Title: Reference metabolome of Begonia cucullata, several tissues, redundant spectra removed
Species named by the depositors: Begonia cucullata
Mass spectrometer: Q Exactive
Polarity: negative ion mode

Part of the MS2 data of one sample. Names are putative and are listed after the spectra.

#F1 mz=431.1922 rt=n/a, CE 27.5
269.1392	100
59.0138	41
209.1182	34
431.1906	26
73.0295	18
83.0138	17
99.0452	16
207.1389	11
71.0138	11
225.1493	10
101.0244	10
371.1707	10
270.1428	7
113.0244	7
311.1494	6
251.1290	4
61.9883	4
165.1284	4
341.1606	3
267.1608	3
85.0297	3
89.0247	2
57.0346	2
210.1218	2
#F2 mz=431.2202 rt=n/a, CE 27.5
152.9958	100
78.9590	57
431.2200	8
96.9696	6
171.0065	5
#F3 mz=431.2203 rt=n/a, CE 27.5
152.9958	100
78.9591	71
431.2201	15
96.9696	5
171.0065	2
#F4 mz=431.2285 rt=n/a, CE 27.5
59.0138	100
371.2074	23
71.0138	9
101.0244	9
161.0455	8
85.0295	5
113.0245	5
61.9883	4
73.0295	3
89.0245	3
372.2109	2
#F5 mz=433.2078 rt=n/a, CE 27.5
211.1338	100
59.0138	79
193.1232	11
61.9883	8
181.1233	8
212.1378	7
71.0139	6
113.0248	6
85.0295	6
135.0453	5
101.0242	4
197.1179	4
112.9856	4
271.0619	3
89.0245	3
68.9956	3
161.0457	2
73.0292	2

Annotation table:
F1 (431.1922): The ion is C20H31O10-. Estimated probability 1.00.
Annotated peaks: 431.1906: C20H31O10- (precursor); 269.1392: C14H21O5- (loss of C6H10O5); 251.1290: C14H19O4- (loss of C6H12O6); 225.1493: C13H21O3-; 209.1182: C12H17O3-; 207.1389: C13H19O2-; 113.0244: C5H5O3-; 101.0244: C4H5O3-; 99.0452: C5H7O2-; 83.0138: C4H3O2-; 73.0295: C3H5O2-; 71.0138: C3H3O2-; 59.0138: C2H3O2-
F2 (431.2202): Lipid LPA 18:3 (C21H37O7P, [M-H]-); chains and positions are not fixed.
Annotated peaks: 431.2200: C21H36O7P- (precursor); 171.0065: C3H8O6P-; 152.9958: C3H6O5P-; 96.9696: H2O4P-; 78.9590: O3P-
F3 (431.2203): Lipid LPA 18:3 (C21H37O7P, [M-H]-); chains and positions are not fixed. Estimated probability 0.97.
Annotated peaks: 431.2201: C21H36O7P- (precursor); 152.9958: C3H6O5P-; 96.9696: H2O4P-; 78.9591: O3P-
F4 (431.2285): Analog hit: 3,5,5-Trimethyl-4-[3-(beta-D-glucopyranosyloxy)butyl]-2-cyclohexene-1-one | CC1=CC(=O)CC(C)(C)C1CCC(C)OC1OC(CO)C(O)C(O)C1O | [M+HCOO]- | delta +14.0157 | +CH2. Ion C21H35O9-, neutral C20H34O7. Likely change: one more CH2 (methylated form or homolog).
Annotated peaks: 371.2074: C19H31O7- (loss of C2H4O2); 161.0455: C6H9O5-; 113.0245: C5H5O3-; 101.0244: C4H5O3-; 89.0245: C3H5O3-; 85.0295: C4H5O2-; 73.0295: C3H5O2-; 71.0138: C3H3O2-; 59.0138: C2H3O2-
F5 (433.2078): The ion is C20H33O10-.
Annotated peaks: 211.1338: C12H19O3-; 197.1179: C11H17O3-; 193.1232: C12H17O2-; 181.1233: C11H17O2-; 135.0453: C8H7O2-; 113.0248: C5H5O3-; 101.0242: C4H5O3-; 85.0295: C4H5O2-; 71.0139: C3H3O2-; 59.0138: C2H3O2-
